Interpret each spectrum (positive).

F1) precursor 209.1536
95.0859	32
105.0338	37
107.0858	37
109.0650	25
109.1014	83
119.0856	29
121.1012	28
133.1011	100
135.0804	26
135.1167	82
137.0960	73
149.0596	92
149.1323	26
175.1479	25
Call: Composition C13H21O2+; not identified further. Confidence 0.99. It comes off at 3.2 min.
Peaks:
149.1323: C11H17+ (C2H4O2 lost)
137.0960: C9H13O+ (C4H8O lost)
135.1167: C10H15+ (C3H6O2 lost)
135.0804: C9H11O+ (C4H10O lost)
121.1012: C9H13+ (C4H8O2 lost)
119.0856: C9H11+ (C4H10O2 lost)
109.1014: C8H13+
109.0650: C7H9O+
107.0858: C8H11+
105.0338: C7H5O+
95.0859: C7H11+

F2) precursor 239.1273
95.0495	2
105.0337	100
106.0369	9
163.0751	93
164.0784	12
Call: C13H19O4+; most likely C13H18O4 as [M+H]+. No structure assigned. Class: Benzene and substituted derivatives. Confidence 0.97. It comes off at 3.7 min.
Peaks:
163.0751: C10H11O2+ (C3H8O2 lost)
105.0337: C7H5O+

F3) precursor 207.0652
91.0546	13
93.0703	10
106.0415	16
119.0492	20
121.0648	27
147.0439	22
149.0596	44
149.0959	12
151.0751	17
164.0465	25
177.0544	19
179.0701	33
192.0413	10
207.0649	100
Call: Composition C11H11O4+; not identified further. Confidence 1.00. It comes off at 3.6 min.
Peaks:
207.0649: C11H11O4+ precursor
192.0413: C10H8O4+•
179.0701: C10H11O3+ (CO lost)
177.0544: C10H9O3+ (CH2O lost)
164.0465: C9H8O3+•
151.0751: C9H11O2+ (C2O2 lost)
149.0596: C9H9O2+ (C2H2O2 lost)
147.0439: C9H7O2+ (C2H4O2 lost)
121.0648: C8H9O+ (C3H2O3 lost)
119.0492: C8H7O+ (C3H4O3 lost)
106.0415: C7H6O+•
93.0703: C7H9+
91.0546: C7H7+

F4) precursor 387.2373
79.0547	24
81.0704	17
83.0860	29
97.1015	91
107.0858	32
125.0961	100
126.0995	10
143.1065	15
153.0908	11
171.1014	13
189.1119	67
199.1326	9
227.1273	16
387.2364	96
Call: Composition C20H35O7+; not identified further. Confidence 0.97. It comes off at 3.9 min.
Peaks:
387.2364: C20H35O7+ precursor
227.1273: C12H19O4+
199.1326: C11H19O3+
189.1119: C9H17O4+
171.1014: C9H15O3+
153.0908: C9H13O2+
143.1065: C8H15O2+
125.0961: C8H13O+
107.0858: C8H11+
97.1015: C7H13+
83.0860: C6H11+
81.0704: C6H9+
79.0547: C6H7+

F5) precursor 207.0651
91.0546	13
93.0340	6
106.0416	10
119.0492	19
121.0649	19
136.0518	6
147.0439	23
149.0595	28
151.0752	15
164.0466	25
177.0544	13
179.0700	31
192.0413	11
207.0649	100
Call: Composition C11H11O4+; not identified further. Confidence 1.00. It comes off at 3.8 min.
Structure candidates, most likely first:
4-(hydroxymethyl)-5,7-dimethoxy-3H-2-benzofuran-1-one, COc1cc(OC)c2c(c1CO)COC2=O as [M+H-H2O]+, p=0.07
5,7-dimethoxy-1-benzofuran-2-carbaldehyde, COc1cc(OC)c2oc(C=O)cc2c1 as [M+H]+, p=0.04
something else, p=0.89
Peaks:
207.0649: C11H11O4+ precursor
192.0413: C10H8O4+•
179.0700: C10H11O3+ (CO lost)
177.0544: C10H9O3+ (CH2O lost)
164.0466: C9H8O3+•
151.0752: C9H11O2+ (C2O2 lost)
149.0595: C9H9O2+ (C2H2O2 lost)
147.0439: C9H7O2+ (C2H4O2 lost)
136.0518: C8H8O2+•
121.0649: C8H9O+ (C3H2O3 lost)
119.0492: C8H7O+ (C3H4O3 lost)
106.0416: C7H6O+•
93.0340: C6H5O+
91.0546: C7H7+

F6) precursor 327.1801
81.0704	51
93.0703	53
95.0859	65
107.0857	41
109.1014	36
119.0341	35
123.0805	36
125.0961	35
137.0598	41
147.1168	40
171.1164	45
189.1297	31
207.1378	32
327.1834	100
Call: Unassigned. It comes off at 3.3 min.

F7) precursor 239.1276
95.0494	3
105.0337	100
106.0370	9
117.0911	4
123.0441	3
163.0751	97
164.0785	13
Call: C13H19O4+; most likely C13H18O4 as [M+H]+. No structure assigned. Class: Benzene and substituted derivatives. Confidence 0.97. It comes off at 3.8 min.
Peaks:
163.0751: C10H11O2+ (C3H8O2 lost)
117.0911: C6H13O2+
105.0337: C7H5O+

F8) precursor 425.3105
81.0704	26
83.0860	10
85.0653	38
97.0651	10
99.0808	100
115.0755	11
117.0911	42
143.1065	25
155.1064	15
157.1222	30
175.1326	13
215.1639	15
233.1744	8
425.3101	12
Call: Composition C21H45O8+; not identified further. Confidence 0.93. It comes off at 3.7 min.
Peaks:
425.3101: C21H45O8+ precursor
233.1744: C12H25O4+
215.1639: C12H23O3+
175.1326: C9H19O3+
157.1222: C9H17O2+
155.1064: C9H15O2+
143.1065: C8H15O2+
117.0911: C6H13O2+
115.0755: C6H11O2+
99.0808: C6H11O+
97.0651: C6H9O+
85.0653: C5H9O+
83.0860: C6H11+
81.0704: C6H9+

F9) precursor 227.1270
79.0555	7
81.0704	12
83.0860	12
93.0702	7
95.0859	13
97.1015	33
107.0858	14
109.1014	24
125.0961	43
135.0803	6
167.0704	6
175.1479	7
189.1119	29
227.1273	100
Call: Composition C12H19O4+; not identified further. Possibly formed in the source. Confidence 0.99. It comes off at 4.0 min.
Peaks:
227.1273: C12H19O4+ precursor
189.1119: C9H17O4+ (C3H2 lost)
167.0704: C9H11O3+ (C3H8O lost)
135.0803: C9H11O+ (C3H8O3 lost)
125.0961: C8H13O+
109.1014: C8H13+
107.0858: C8H11+
97.1015: C7H13+
95.0859: C7H11+
93.0702: C7H9+
83.0860: C6H11+
81.0704: C6H9+

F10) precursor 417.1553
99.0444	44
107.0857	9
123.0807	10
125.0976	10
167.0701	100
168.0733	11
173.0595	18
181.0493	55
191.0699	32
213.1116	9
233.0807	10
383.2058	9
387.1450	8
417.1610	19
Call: Composition C22H25O8+; not identified further. Confidence 0.96. It comes off at 3.6 min.
Peaks:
387.1450: C21H23O7+ (CH2O lost)
233.0807: C13H13O4+
213.1116: C11H17O4+
191.0699: C11H11O3+
181.0493: C9H9O4+
173.0595: C11H9O2+
167.0701: C9H11O3+
123.0807: C8H11O+
107.0857: C8H11+
99.0444: C5H7O2+

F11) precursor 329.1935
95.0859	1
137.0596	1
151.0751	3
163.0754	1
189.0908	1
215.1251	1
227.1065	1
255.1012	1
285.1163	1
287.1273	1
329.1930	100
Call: No confident match or formula. It comes off at 3.1 min.

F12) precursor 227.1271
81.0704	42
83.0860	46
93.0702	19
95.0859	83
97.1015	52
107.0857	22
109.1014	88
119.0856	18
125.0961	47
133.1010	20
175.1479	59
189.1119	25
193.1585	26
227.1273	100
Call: Composition C12H19O4+; not identified further. Possibly formed in the source. Confidence 0.99. It comes off at 4.1 min.
Peaks:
227.1273: C12H19O4+ precursor
189.1119: C9H17O4+ (C3H2 lost)
125.0961: C8H13O+
119.0856: C9H11+
109.1014: C8H13+
107.0857: C8H11+
97.1015: C7H13+
95.0859: C7H11+
93.0702: C7H9+
83.0860: C6H11+
81.0704: C6H9+

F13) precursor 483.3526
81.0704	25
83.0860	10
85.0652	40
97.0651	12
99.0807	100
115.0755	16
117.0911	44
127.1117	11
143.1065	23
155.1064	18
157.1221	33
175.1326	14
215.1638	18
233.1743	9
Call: C24H51O9+; most likely C24H50O9 as [M+H]+. No structure assigned. Class: Organooxygen compounds. Confidence 0.94. It comes off at 4.0 min.
Structure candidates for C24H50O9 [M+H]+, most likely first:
PPG (8), CC(O)COC(C)COC(C)COC(C)COC(C)COC(C)COC(C)COC(C)CO, p=0.10
OCCCOCCCOCCCOCCCOCCCOCCCOCCCOCCCO, p=0.04
something else, p=0.86
Peaks:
233.1743: C12H25O4+
215.1638: C12H23O3+
175.1326: C9H19O3+
157.1221: C9H17O2+
155.1064: C9H15O2+
143.1065: C8H15O2+
127.1117: C8H15O+
117.0911: C6H13O2+
115.0755: C6H11O2+
99.0807: C6H11O+
97.0651: C6H9O+
85.0652: C5H9O+
83.0860: C6H11+
81.0704: C6H9+

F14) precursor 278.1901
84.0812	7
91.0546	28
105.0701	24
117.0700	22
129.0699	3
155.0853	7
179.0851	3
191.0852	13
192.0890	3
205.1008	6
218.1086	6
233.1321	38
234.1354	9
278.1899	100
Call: Putatively Amitriptyline (C20H23N, [M+H]+): CN(C)CCC=C1c2ccccc2CCc2ccccc21. Compound class: Benzenoids > Dibenzocycloheptenes. It comes off at 3.8 min.
Peaks:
278.1899: C20H24N+ precursor
233.1321: C18H17+ (C2H7N lost)
218.1086: C17H14+•
205.1008: C16H13+ (*C=C1c2ccccc2CCc2ccccc21)
191.0852: C15H11+ (C5H13N lost)
179.0851: C14H11+ (C6H13N lost)
155.0853: C12H11+
129.0699: C10H9+
117.0700: C9H9+
105.0701: C8H9+
91.0546: C7H7+ benzyl/tropylium
84.0812: C5H10N+

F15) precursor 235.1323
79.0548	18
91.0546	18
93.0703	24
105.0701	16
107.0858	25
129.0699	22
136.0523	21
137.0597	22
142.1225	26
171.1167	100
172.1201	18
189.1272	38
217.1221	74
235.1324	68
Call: Composition C14H19O3+; not identified further. Confidence 1.00. It comes off at 3.4 min.
Peaks:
235.1324: C14H19O3+ precursor
217.1221: C14H17O2+ (H2O lost)
189.1272: C13H17O+ (CH2O2 lost)
171.1167: C13H15+ (CH2O2 + H2O lost)
137.0597: C8H9O2+ (C6H10O lost)
136.0523: C8H8O2+•
129.0699: C10H9+
107.0858: C8H11+
105.0701: C8H9+
93.0703: C7H9+
91.0546: C7H7+
79.0548: C6H7+

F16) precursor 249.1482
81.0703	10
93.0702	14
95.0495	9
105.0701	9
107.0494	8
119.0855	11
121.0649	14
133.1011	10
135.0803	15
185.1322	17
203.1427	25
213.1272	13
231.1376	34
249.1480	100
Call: Composition C15H21O3+; not identified further. Confidence 1.00. It comes off at 3.6 min.
Peaks:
249.1480: C15H21O3+ precursor
231.1376: C15H19O2+ (H2O lost)
213.1272: C15H17O+ (2 H2O lost)
203.1427: C14H19O+ (CH2O2 lost)
185.1322: C14H17+ (CH2O2 + H2O lost)
135.0803: C9H11O+
121.0649: C8H9O+
119.0855: C9H11+
107.0494: C7H7O+
105.0701: C8H9+
95.0495: C6H7O+
93.0702: C7H9+
81.0703: C6H9+

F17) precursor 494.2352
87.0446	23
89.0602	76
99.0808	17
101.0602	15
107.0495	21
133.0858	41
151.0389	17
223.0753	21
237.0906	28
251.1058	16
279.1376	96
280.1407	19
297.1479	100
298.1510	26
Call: C25H36NO9+; most likely C25H32O9 as [M+NH4]+. No structure assigned. Confidence 0.97. It comes off at 3.0 min.
Peaks:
297.1479: C19H21O3+
251.1058: C17H15O2+
237.0906: C16H13O2+
223.0753: C15H11O2+
151.0389: C8H7O3+
107.0495: C7H7O+
101.0602: C5H9O2+
99.0808: C6H11O+
89.0602: C4H9O2+
87.0446: C4H7O2+

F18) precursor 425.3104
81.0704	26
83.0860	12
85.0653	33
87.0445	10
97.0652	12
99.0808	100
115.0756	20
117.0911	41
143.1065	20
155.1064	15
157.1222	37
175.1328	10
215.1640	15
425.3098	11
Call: C21H45O8+; most likely C21H44O8 as [M+H]+. No structure assigned. Confidence 0.90. It comes off at 3.9 min.
Peaks:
425.3098: C21H45O8+ precursor
215.1640: C12H23O3+
175.1328: C9H19O3+
157.1222: C9H17O2+
155.1064: C9H15O2+
143.1065: C8H15O2+
117.0911: C6H13O2+
115.0756: C6H11O2+
99.0808: C6H11O+
97.0652: C6H9O+
87.0445: C4H7O2+
85.0653: C5H9O+
83.0860: C6H11+
81.0704: C6H9+

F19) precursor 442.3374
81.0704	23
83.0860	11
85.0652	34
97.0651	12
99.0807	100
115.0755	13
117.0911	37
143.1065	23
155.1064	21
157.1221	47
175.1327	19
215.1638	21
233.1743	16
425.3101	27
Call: C21H48NO8+; most likely C21H44O8 as [M+NH4]+. No structure assigned. Class: Organooxygen compounds. Confidence 0.99. It comes off at 3.7 min.
Peaks:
425.3101: C21H45O8+ (NH3 lost)
233.1743: C12H25O4+
215.1638: C12H23O3+
175.1327: C9H19O3+
157.1221: C9H17O2+
155.1064: C9H15O2+
143.1065: C8H15O2+
117.0911: C6H13O2+
115.0755: C6H11O2+
99.0807: C6H11O+
97.0651: C6H9O+
85.0652: C5H9O+
83.0860: C6H11+
81.0704: C6H9+

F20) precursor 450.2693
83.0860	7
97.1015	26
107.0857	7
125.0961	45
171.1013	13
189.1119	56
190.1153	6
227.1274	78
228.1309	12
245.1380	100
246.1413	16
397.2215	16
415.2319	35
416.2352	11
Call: Best ion formula, uncertain: C21H40NO9+. It comes off at 4.0 min.
Peaks:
415.2319: C21H35O8+ (H2O + NH3 lost)
397.2215: C21H33O7+ (2 H2O + NH3 lost)
245.1380: C12H21O5+
227.1274: C12H19O4+
189.1119: C9H17O4+
171.1013: C9H15O3+
125.0961: C8H13O+
107.0857: C8H11+
97.1015: C7H13+
83.0860: C6H11+

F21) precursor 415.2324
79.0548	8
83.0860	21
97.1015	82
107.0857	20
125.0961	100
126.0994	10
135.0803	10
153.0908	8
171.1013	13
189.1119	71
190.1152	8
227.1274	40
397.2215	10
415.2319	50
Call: Composition C21H35O8+; not identified further. Confidence 0.94. It comes off at 4.0 min.
Peaks:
415.2319: C21H35O8+ precursor
397.2215: C21H33O7+ (H2O lost)
227.1274: C12H19O4+
189.1119: C9H17O4+
171.1013: C9H15O3+
153.0908: C9H13O2+
135.0803: C9H11O+
125.0961: C8H13O+
107.0857: C8H11+
97.1015: C7H13+
83.0860: C6H11+
79.0548: C6H7+

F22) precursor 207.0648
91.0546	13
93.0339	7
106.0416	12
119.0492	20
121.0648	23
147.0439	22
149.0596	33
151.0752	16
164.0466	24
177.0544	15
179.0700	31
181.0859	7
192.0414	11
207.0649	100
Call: Composition C11H11O4+; not identified further. Confidence 1.00. It comes off at 3.7 min.
Peaks:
207.0649: C11H11O4+ precursor
192.0414: C10H8O4+•
179.0700: C10H11O3+ (CO lost)
177.0544: C10H9O3+ (CH2O lost)
164.0466: C9H8O3+•
151.0752: C9H11O2+ (C2O2 lost)
149.0596: C9H9O2+ (C2H2O2 lost)
147.0439: C9H7O2+ (C2H4O2 lost)
121.0648: C8H9O+ (C3H2O3 lost)
119.0492: C8H7O+ (C3H4O3 lost)
106.0416: C7H6O+•
93.0339: C6H5O+
91.0546: C7H7+

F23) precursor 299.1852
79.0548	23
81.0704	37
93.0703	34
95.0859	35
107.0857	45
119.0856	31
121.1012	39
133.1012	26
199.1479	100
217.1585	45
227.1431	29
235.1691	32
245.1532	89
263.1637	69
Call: Composition C16H27O5+; not identified further. Confidence 1.00. It comes off at 3.9 min.
Peaks:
263.1637: C16H23O3+ (2 H2O lost)
245.1532: C16H21O2+ (3 H2O lost)
235.1691: C15H23O2+ (CH2O2 + H2O lost)
227.1431: C16H19O+ (H8O4 lost)
217.1585: C15H21O+ (CH6O4 lost)
199.1479: C15H19+
121.1012: C9H13+
119.0856: C9H11+
107.0857: C8H11+
95.0859: C7H11+
93.0703: C7H9+
81.0704: C6H9+
79.0548: C6H7+

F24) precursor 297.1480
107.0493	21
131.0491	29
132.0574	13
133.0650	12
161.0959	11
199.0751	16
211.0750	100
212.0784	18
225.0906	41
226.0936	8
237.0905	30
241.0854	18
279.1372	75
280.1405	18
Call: Composition C19H21O3+; not identified further. Confidence 1.00. It comes off at 3.1 min.
Peaks:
279.1372: C19H19O2+ (H2O lost)
241.0854: C15H13O3+ (C4H8 lost)
237.0905: C16H13O2+ (C3H8O lost)
225.0906: C15H13O2+ (C4H8O lost)
211.0750: C14H11O2+ (C5H10O lost)
199.0751: C13H11O2+ (C6H10O lost)
161.0959: C11H13O+
133.0650: C9H9O+
132.0574: C9H8O+•
131.0491: C9H7O+
107.0493: C7H7O+

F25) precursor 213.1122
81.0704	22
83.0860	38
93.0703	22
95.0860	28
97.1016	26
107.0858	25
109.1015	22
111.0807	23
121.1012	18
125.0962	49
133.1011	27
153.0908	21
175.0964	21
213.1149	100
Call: Unassigned. It comes off at 3.1 min.

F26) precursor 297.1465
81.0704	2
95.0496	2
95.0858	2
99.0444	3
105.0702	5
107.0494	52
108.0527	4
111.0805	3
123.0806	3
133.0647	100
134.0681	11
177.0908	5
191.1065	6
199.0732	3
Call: Composition C19H21O3+; not identified further. Confidence 1.00. It comes off at 3.4 min.
Peaks:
191.1065: C12H15O2+
177.0908: C11H13O2+
133.0647: C9H9O+
107.0494: C7H7O+
105.0702: C8H9+

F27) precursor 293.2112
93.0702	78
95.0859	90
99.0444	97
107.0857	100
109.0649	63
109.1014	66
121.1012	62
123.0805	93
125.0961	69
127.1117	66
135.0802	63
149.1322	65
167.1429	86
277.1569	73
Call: Composition C18H29O3+; not identified further. Confidence 1.00. It comes off at 3.1 min.
Peaks:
167.1429: C11H19O+
149.1322: C11H17+
135.0802: C9H11O+
127.1117: C8H15O+
125.0961: C8H13O+
123.0805: C8H11O+
121.1012: C9H13+
109.1014: C8H13+
109.0649: C7H9O+
107.0857: C8H11+
99.0444: C5H7O2+
95.0859: C7H11+
93.0702: C7H9+

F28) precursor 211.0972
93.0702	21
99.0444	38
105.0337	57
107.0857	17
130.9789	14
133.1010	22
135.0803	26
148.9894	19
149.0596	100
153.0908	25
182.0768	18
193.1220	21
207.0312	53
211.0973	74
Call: C11H15O4+; most likely C11H14O4 as [M+H]+. No structure assigned. Class: Benzene and substituted derivatives. Confidence 0.94. It comes off at 3.3 min.
Structure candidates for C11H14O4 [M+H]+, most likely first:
2-(2-Hydroxyethoxy)ethyl benzoate, O=C(OCCOCCO)c1ccccc1, p=0.19
something else, p=0.81
Peaks:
211.0973: C11H15O4+ precursor
153.0908: C9H13O2+ (C2H2O2 lost)
149.0596: C9H9O2+ (C2H6O2 lost)
135.0803: C9H11O+ (C2H4O3 lost)
107.0857: C8H11+
105.0337: C7H5O+
99.0444: C5H7O2+
93.0702: C7H9+

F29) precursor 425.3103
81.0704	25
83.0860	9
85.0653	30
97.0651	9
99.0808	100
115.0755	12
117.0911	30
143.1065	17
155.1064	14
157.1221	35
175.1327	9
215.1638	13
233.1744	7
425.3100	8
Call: C21H45O8+; most likely C21H44O8 as [M+H]+. No structure assigned. Confidence 0.91. It comes off at 3.8 min.
Peaks:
425.3100: C21H45O8+ precursor
233.1744: C12H25O4+
215.1638: C12H23O3+
175.1327: C9H19O3+
157.1221: C9H17O2+
155.1064: C9H15O2+
143.1065: C8H15O2+
117.0911: C6H13O2+
115.0755: C6H11O2+
99.0808: C6H11O+
97.0651: C6H9O+
85.0653: C5H9O+
83.0860: C6H11+
81.0704: C6H9+

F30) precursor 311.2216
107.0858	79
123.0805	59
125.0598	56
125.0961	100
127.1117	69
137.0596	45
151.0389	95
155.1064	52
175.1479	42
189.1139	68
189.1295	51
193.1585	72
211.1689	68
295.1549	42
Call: Composition C18H31O4+; not identified further. Confidence 0.99. It comes off at 3.3 min.
Peaks:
211.1689: C13H23O2+
193.1585: C13H21O+
175.1479: C13H19+
155.1064: C9H15O2+
151.0389: C8H7O3+
137.0596: C8H9O2+
127.1117: C8H15O+
125.0961: C8H13O+
125.0598: C7H9O2+
123.0805: C8H11O+
107.0858: C8H11+

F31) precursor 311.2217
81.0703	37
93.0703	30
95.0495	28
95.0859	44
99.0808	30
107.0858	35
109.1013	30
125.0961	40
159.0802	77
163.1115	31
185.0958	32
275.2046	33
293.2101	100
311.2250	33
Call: Composition C18H31O4+; not identified further. Possibly formed in the source. Confidence 1.00. It comes off at 4.1 min.
Peaks:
311.2250: C18H31O4+ precursor
293.2101: C18H29O3+ (H2O lost)
163.1115: C11H15O+
159.0802: C11H11O+
125.0961: C8H13O+
109.1013: C8H13+
107.0858: C8H11+
99.0808: C6H11O+
95.0859: C7H11+
95.0495: C6H7O+
93.0703: C7H9+
81.0703: C6H9+

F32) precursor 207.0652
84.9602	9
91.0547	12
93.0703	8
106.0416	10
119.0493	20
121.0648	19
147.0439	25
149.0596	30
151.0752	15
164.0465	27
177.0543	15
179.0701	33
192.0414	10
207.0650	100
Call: Composition C11H11O4+; not identified further. Confidence 1.00. It comes off at 3.9 min.
Peaks:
207.0650: C11H11O4+ precursor
192.0414: C10H8O4+•
179.0701: C10H11O3+ (CO lost)
177.0543: C10H9O3+ (CH2O lost)
164.0465: C9H8O3+•
151.0752: C9H11O2+ (C2O2 lost)
149.0596: C9H9O2+ (C2H2O2 lost)
147.0439: C9H7O2+ (C2H4O2 lost)
121.0648: C8H9O+ (C3H2O3 lost)
119.0493: C8H7O+ (C3H4O3 lost)
106.0416: C7H6O+•
93.0703: C7H9+
91.0547: C7H7+

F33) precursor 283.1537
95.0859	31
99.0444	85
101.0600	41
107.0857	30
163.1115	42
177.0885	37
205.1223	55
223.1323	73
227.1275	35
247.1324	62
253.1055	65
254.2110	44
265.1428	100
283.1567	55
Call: No annotation. It comes off at 3.1 min.

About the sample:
Source given for the study: environmental samples
Instrument: Q Exactive
Study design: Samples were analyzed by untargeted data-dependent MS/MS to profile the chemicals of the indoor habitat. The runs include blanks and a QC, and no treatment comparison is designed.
Extract: 50% ethanol swab
Material: surface swab
Setting: roommates apartment
Dataset: MS Human Habitat Group 4
